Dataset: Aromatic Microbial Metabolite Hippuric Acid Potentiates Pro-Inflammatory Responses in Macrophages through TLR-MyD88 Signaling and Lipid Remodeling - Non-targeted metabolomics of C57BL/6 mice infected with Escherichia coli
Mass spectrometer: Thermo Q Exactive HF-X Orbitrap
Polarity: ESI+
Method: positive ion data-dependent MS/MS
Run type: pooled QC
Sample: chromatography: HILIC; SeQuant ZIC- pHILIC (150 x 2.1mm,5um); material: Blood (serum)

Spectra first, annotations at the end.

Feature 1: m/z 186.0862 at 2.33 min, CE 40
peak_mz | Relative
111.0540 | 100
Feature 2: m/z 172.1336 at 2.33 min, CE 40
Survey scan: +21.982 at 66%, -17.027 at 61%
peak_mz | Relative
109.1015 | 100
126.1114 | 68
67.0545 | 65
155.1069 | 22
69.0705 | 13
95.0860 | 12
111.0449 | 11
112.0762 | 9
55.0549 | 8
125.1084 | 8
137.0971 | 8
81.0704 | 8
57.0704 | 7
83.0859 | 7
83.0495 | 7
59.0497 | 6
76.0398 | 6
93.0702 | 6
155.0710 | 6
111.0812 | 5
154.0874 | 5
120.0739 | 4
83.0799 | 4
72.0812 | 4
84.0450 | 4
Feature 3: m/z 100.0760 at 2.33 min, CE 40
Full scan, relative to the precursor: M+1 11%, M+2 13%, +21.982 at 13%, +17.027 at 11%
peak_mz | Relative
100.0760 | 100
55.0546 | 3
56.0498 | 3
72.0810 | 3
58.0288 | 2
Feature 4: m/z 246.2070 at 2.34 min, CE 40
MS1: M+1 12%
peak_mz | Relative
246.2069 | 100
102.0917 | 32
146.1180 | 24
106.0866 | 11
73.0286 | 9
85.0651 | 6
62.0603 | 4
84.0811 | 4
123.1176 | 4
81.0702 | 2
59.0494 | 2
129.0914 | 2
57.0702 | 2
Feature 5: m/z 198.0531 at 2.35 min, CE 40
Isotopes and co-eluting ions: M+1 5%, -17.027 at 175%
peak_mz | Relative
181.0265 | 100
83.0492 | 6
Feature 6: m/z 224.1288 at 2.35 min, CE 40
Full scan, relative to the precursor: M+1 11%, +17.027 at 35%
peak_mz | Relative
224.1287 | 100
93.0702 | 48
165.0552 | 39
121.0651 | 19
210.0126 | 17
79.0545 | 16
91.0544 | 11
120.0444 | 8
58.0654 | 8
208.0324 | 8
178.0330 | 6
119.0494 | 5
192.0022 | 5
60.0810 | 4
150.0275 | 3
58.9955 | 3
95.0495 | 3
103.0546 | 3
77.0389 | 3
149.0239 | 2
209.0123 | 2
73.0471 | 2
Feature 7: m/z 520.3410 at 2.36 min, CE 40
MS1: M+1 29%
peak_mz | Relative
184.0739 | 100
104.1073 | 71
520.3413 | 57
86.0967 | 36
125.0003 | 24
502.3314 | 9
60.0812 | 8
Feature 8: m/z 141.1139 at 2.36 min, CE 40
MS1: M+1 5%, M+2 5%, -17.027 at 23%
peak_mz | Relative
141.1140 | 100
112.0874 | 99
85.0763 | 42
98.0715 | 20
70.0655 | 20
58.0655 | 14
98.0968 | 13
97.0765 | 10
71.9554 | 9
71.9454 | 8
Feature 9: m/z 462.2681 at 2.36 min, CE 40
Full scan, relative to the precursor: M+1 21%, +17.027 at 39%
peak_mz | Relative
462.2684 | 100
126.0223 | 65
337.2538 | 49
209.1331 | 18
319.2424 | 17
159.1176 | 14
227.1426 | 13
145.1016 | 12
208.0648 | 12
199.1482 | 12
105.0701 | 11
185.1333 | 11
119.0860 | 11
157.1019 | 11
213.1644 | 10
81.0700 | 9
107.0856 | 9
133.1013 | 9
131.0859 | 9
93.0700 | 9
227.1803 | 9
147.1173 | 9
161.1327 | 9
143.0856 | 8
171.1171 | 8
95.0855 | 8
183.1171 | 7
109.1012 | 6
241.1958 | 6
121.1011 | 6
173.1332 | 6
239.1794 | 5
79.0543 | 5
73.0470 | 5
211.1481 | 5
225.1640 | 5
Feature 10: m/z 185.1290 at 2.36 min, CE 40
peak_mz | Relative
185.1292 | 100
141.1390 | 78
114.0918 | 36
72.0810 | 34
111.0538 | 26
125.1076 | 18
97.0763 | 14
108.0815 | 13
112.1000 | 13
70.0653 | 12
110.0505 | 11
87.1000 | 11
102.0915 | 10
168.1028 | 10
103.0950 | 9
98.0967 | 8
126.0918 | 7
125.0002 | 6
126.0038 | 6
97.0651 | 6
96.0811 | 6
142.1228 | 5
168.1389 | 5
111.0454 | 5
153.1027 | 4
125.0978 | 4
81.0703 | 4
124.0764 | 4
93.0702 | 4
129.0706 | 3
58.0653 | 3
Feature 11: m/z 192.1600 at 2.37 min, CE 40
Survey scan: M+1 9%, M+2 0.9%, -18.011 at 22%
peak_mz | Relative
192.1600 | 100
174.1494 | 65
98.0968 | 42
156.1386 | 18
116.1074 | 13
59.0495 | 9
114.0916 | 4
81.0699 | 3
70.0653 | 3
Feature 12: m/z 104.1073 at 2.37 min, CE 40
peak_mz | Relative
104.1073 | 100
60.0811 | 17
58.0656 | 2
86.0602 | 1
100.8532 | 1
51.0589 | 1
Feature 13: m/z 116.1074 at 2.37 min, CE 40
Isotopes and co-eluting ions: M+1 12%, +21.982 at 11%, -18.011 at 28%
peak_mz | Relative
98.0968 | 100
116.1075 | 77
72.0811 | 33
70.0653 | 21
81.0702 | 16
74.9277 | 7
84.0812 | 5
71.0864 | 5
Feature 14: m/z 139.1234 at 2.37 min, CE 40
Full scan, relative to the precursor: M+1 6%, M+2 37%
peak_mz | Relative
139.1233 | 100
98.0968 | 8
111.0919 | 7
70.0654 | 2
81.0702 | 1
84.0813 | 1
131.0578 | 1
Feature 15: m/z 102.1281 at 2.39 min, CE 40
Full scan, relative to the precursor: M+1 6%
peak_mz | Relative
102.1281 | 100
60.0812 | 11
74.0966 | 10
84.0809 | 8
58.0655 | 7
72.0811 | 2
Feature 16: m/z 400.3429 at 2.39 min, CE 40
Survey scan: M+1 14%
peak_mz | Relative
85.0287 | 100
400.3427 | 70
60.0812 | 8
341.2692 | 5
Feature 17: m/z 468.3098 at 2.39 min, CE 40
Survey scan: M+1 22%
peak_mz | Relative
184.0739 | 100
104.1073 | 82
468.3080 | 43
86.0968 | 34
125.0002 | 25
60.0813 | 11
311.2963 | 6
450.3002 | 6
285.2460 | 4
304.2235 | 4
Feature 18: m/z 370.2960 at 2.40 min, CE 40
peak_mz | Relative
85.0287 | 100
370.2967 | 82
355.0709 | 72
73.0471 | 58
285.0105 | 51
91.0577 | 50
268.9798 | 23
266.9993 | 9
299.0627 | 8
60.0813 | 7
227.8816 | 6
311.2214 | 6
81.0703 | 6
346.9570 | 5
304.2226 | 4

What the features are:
1 (186.0862): Unknown.
2 (172.1336): Composition C9H18NO2+; not identified further. (p = 1.00)
3 (100.0760): Composition C5H10NO+; not identified further. (p = 1.00)
4 (246.2070): Likely formula C13H27NO3 ([M+H]+, ion C13H28NO3+). (p = 0.97).
Chance of each structure for C13H27NO3 [M+H]+: CC1(C)CC(O)CC(C)(C)N1CCOCCO (in silico): 18%; CC1(C)CC(OCCO)CC(C)(C)N1CCO: 5%; CC(C)(O)CON1C(C)(C)CC(O)CC1(C)C: 3%; none of these: 74%
5 (198.0531): Composition C5H13NO5P+; not identified further. (p = 0.99).
Chance of each structure for C5H9O5P [M+NH4]+: O=P12OCC(CO)(CO1)CO2: 22%; none of these: 78%
6 (224.1288): Composition C12H18NO3+; not identified further. (p = 1.00).
Chance of each structure for C12H18NO3 [M]+: tyrosine betaine, C[N+](C)(C)C(Cc1ccc(O)cc1)C(=O)O: 10%; C[N+](C)(C)CC(OC(=O)O)c1ccccc1 (in silico): 5%; none of these: 85%
7 (520.3410): Level 3: LPC 18:2 | C26H50NO7P | [M+H]+.
8 (141.1139): Likely formula C6H12N4 ([M+H]+, ion C6H13N4+).
Chance of each structure for C6H12N4 [M+H]+: Methenamine, C1N2CN3CN1CN(C2)C3: 30%; 1,3,5,7-tetrazatricyclo[5.1.1.13,5]decane, C1N2CN1CN1CN(C1)C2: 7%; 1,2,3,4,5,6,7,8-octahydropyrazino[2,3-b]pyrazine, C1CNC2=C(N1)NCCN2: 6%; none of these: 57%
9 (462.2681): Tentative composition C26H40NO4S+. (p = 0.64)
10 (185.1290): Composition C9H17N2O2+; not identified further.
11 (192.1600): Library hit: Triisopropanolamine; C9H21NO3; [M+H]+; CC(O)CN(CC(C)O)CC(C)O.
12 (104.1073): Composition C5H14NO+; not identified further. Possibly formed in the source.
13 (116.1074): Composition C6H14NO+; not identified further. Possibly formed in the source. (p = 1.00)
14 (139.1234): Composition C8H15N2+; not identified further. (p = 1.00)
15 (102.1281): Composition C6H16N+; not identified further. (p = 1.00)
16 (400.3429): Composition C23H46NO4+; not identified further. (p = 1.00)
17 (468.3098): Fragments are those of a lysophosphatidylcholine. Mass fits LPC 14:0, C22H46NO7P, as [M+H]+.
18 (370.2960): CAR 14:1, C21H39NO4, [M+H]+; acylcarnitine by its class-specific fragments.
